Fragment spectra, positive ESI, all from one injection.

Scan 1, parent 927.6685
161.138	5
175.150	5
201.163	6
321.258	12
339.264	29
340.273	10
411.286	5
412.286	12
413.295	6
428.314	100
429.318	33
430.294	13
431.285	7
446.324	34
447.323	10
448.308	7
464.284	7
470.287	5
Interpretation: Composition C54H91N2O10+; not identified further. Class: Steroids and steroid derivatives. Estimated probability 0.99. It comes off at 5.0 min.
Peaks:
448.308 = C26H42NO5+
430.294 = C26H40NO4+
428.314 = C27H42NO3+
413.295 = C29H37N2+
412.286 = C26H38NO3+
339.264 = C19H35N2O3+
321.258 = C24H33+
201.163 = C15H21+
175.150 = C13H19+

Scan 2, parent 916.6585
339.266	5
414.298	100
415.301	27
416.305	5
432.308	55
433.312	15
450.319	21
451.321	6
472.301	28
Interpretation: Composition C52H90N3O10+; not identified further. Another ion of the same compound would help confirm this. Estimated probability 0.97. It comes off at 5.0 min.

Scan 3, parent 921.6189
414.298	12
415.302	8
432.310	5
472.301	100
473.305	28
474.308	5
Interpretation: Composition C52H86N2NaO10+; not identified further. Estimated probability 0.99. It comes off at 5.1 min.

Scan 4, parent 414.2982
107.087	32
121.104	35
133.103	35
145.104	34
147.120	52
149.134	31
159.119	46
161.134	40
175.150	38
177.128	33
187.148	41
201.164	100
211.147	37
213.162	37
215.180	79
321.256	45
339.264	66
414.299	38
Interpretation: Composition C26H40NO3+; not identified further. Class: Steroids and steroid derivatives. Estimated probability 1.00. It comes off at 5.1 min.
Peaks:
414.299 = C26H40NO3+ (precursor)
321.256 = C24H33+ (C2H7NO3 lost)
215.180 = C16H23+ (C10H17NO3 lost)
213.162 = C16H21+
211.147 = C16H19+
201.164 = C15H21+
187.148 = C14H19+
177.128 = C12H17O+
175.150 = C13H19+
161.134 = C12H17+
149.134 = C11H17+
133.103 = C10H13+
107.087 = C8H11+

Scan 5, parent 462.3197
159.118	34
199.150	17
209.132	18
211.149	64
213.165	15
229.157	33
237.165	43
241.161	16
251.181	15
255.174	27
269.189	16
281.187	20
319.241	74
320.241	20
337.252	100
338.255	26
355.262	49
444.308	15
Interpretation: Level 3: related to the [M+H]+ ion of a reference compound, CC(CCC(=O)N(C)CC(=O)O)C1CCC2C3C(O)CC4CC(O)CCC4(C)C3CCC12C, with -H2 (-2.0157 Da). (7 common, 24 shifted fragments) So [M+H]+ of C27H43NO5. Treat the relationship as a lead only. It comes off at 5.1 min.
Peaks:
355.262 = C24H35O2+ (C3H9NO3 lost)
337.252 = C24H33O+ (C3H11NO4 lost)
319.241 = C24H31+ (C3H13NO5 lost)
255.174 = C18H23O+
251.181 = C19H23+
237.165 = C18H21+
229.157 = C16H21O+
213.165 = C16H21+
211.149 = C16H19+
209.132 = C16H17+
199.150 = C15H19+
159.118 = C12H15+

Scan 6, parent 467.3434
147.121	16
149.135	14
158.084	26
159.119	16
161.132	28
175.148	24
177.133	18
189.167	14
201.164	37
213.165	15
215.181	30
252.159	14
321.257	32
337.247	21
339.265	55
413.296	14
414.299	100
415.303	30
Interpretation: [M+NH4]+ of C26H43NO5: Glycoursodeoxycholic acid, CC(CCC(=O)NCC(=O)O)C1CCC2C3C(O)CC4CC(O)CCC4(C)C3CCC12C, or an isomer much like it. Estimated probability 0.93. It comes off at 5.2 min.
Structure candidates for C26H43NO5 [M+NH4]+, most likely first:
glycodeoxycholic acid, CC(CCC(=O)NCC(=O)O)C1CCC2C3CCC4CC(O)CCC4(C)C3CC(O)C12C (19%)
Glycoursodeoxycholic acid, CC(CCC(=O)NCC(=O)O)C1CCC2C3C(O)CC4CC(O)CCC4(C)C3CCC12C (7%)
Glycohyodeoxycholic acid, CC(CCC(=O)NCC(=O)O)C1CCC2C3CC(O)C4CC(O)CCC4(C)C3CCC12C (4%)
not listed (70%)
Peaks:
414.299 = C26H40NO3+ (2 H2O + NH3 lost)
339.265 = C19H35N2O3+ (C7H12O2 lost)
337.247 = C19H33N2O3+ (C7H14O2 lost)
252.159 = C14H22NO3+
215.181 = C16H23+
213.165 = C16H21+
201.164 = C15H21+
175.148 = C13H19+
161.132 = C12H17+
159.119 = C12H15+

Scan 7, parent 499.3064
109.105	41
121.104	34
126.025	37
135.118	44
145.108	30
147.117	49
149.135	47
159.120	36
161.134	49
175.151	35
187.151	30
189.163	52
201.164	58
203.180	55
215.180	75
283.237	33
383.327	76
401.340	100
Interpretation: Composition C27H47O6S+; not identified further. Class: Steroids and steroid derivatives. Estimated probability 0.95. It comes off at 5.3 min.
Peaks:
401.340 = C27H45O2+ (H2O4S lost)
215.180 = C16H23+
203.180 = C15H23+
201.164 = C15H21+
189.163 = C14H21+
187.151 = C11H23S+
175.151 = C10H23S+
161.134 = C12H17+
159.120 = C9H19S+
147.117 = C11H15+
135.118 = C10H15+

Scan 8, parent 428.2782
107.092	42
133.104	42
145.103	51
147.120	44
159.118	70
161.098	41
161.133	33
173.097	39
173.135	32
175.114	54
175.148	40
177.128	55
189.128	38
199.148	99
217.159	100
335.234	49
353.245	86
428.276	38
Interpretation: Composition C26H38NO4+; not identified further. Class: Steroids and steroid derivatives. Estimated probability 0.94. It comes off at 5.4 min.
Structure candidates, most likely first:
CC(CCC(=O)NCC(=O)O)C1CCC2C3C=CC4=CC(=O)CCC4(C)C3CCC12C as [M+H]+ (in silico) (9%)
CC(CCC(=O)NCC(=O)O)C1CCC2C3C(O)C(O)C4CC(=O)CCC4(C)C3CCC12C as [M+H-2H2O]+ (in silico) (3%)
not listed (88%)
Peaks:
428.276 = C26H38NO4+ (precursor)
353.245 = C24H33O2+ (C2H5NO2 lost)
335.234 = C24H31O+ (C2H7NO3 lost)
217.159 = C15H21O+
199.148 = C15H19+
189.128 = C13H17O+
177.128 = C12H17O+
175.148 = C13H19+
173.097 = C12H13O+
161.133 = C12H17+
159.118 = C12H15+
145.103 = C11H13+

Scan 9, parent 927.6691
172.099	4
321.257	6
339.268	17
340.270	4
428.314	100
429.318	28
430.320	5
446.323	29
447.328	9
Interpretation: Composition C54H91N2O10+; not identified further. Class: Steroids and steroid derivatives. Estimated probability 0.99. It comes off at 5.4 min.
Structure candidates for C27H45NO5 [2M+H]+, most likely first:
COC(=O)CNC(=O)CCC(C)C1CCC2C3C(O)CC4CC(O)CCC4(C)C3CCC12C (13%)
Sarcoursodeoxycholic acid, CC(CCC(=O)N(C)CC(=O)O)C1CCC2C3C(O)CC4CC(O)CCC4(C)C3CCC12C (10%)
Ala-HDCA, CC(NC(=O)CCC(C)C1CCC2C3CC(O)C4CC(O)CCC4(C)C3CCC12C)C(=O)O (in silico) (7%)
Alanine conjugated chenodeoxycholic acid, CC(NC(=O)CCC(C)C1CCC2C3C(O)CC4CC(O)CCC4(C)C3CCC12C)C(=O)O (5%)
not listed (65%)
Peaks:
172.099 = C8H14NO3+

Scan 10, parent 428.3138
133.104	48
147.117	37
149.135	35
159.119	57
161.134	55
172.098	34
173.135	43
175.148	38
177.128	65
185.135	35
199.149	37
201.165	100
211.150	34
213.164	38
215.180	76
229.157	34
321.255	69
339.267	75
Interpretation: Composition C27H42NO3+; not identified further. Class: Steroids and steroid derivatives. Estimated probability 1.00. Co-elutes with scan 9, which gives this ion as a fragment: possibly formed in the source. It comes off at 5.4 min.
Peaks:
339.267 = C24H35O+ (C3H7NO2 lost)
229.157 = C16H21O+ (C11H21NO2 lost)
215.180 = C16H23+
213.164 = C16H21+
211.150 = C16H19+
201.165 = C15H21+
199.149 = C15H19+
177.128 = C12H17O+
175.148 = C13H19+
172.098 = C8H14NO3+
161.134 = C12H17+
147.117 = C11H15+

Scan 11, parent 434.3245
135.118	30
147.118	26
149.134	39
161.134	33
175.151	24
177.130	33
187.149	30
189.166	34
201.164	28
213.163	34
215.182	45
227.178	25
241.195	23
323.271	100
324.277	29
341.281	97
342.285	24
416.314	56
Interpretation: Composition C26H44NO4+; not identified further. Another ion of the same compound would help confirm this. Estimated probability 0.98. It comes off at 5.8 min.
Peaks:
416.314 = C26H42NO3+ (H2O lost)
323.271 = C24H35+ (C2H9NO4 lost)
241.195 = C18H25+ (C8H19NO4 lost)
227.178 = C17H23+
213.163 = C16H21+
201.164 = C15H21+
189.166 = C14H21+
187.149 = C14H19+
161.134 = C12H17+
147.118 = C11H15+
135.118 = C10H15+

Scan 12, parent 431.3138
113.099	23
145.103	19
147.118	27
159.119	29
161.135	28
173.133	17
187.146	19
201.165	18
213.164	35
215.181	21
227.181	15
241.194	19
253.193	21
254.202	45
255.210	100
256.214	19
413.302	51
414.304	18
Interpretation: Composition C27H43O4+; not identified further. Estimated probability 1.00. It comes off at 5.9 min.
Peaks:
413.302 = C27H41O3+ (H2O lost)
255.210 = C19H27+ (C8H16O4 lost)
253.193 = C19H25+ (C8H18O4 lost)
241.194 = C18H25+ (C9H18O4 lost)
227.181 = C17H23+
215.181 = C16H23+
213.164 = C16H21+
201.165 = C15H21+
173.133 = C13H17+
147.118 = C11H15+
145.103 = C11H13+

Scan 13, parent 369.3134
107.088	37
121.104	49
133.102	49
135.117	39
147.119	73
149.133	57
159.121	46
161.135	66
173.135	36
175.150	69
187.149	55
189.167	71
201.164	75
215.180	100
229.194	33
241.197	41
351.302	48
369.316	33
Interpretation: Composition C26H41O+; not identified further. Estimated probability 0.99. It comes off at 6.6 min.
Peaks:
369.316 = C26H41O+ (precursor)
351.302 = C26H39+ (H2O lost)
241.197 = C18H25+ (C8H16O lost)
229.194 = C17H25+ (C9H16O lost)
215.180 = C16H23+ (C10H18O lost)
201.164 = C15H21+ (C11H20O lost)
187.149 = C14H19+ (C12H22O lost)
149.133 = C11H17+
135.117 = C10H15+
133.102 = C10H13+

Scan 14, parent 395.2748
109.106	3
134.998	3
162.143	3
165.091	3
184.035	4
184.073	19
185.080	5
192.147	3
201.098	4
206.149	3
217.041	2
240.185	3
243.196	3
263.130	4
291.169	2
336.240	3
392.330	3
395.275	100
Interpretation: Unassigned. It comes off at 6.7 min.

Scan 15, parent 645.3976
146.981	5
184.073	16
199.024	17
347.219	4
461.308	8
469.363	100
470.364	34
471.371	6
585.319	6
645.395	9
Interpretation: Likely formula C35H58O9 ([M+Na]+, ion C35H58NaO9+). Estimated probability 0.93. It comes off at 6.7 min.
Peaks:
645.395 = C35H58NaO9+ (precursor)
469.363 = C29H50NaO3+ (C6H8O6 lost)
199.024 = C8H7O6+

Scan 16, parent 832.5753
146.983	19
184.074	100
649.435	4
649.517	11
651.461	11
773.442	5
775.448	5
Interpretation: Likely formula C48H82NO8P ([M+H]+, ion C48H83NO8P+). Class: Glycerophospholipids. Estimated probability 0.92. It comes off at 7.6 min.
Peaks:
184.074 = C5H15NO4P+
146.983 = C4H4O4P+

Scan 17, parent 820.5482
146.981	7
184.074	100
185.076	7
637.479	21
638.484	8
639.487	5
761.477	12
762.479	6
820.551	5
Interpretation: Composition C44H80NNaO9P+; not identified further. Class: Glycerophospholipids. Estimated probability 0.94. It comes off at 8.3 min.
Peaks:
761.477 = C41H71NaO9P+ (C3H9N lost)
146.981 = C2H5NaO4P+

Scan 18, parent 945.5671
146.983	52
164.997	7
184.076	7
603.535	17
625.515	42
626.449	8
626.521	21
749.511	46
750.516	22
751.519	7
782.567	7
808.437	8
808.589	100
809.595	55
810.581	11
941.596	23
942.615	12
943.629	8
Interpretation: Not annotated. It comes off at 8.7 min.

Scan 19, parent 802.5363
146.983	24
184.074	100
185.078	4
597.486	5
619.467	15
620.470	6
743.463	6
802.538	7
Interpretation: Composition C44H78NNaO8P+; not identified further. Class: Glycerophospholipids. Estimated probability 0.94. It comes off at 8.7 min.
Peaks:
802.538 = C44H78NNaO8P+ (precursor)
743.463 = C41H69NaO8P+ (C3H9N lost)

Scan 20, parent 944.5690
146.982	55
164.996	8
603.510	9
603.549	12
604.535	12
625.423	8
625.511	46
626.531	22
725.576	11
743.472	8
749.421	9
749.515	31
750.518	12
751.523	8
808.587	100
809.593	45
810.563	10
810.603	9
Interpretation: Not annotated. It comes off at 9.0 min.

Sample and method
Source given for the study: animalia
Mass spectrometer: maXis
Preparation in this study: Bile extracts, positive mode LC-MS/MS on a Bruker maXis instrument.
Material: bile
Method: positive mode LC-MS/MS, maXis
Data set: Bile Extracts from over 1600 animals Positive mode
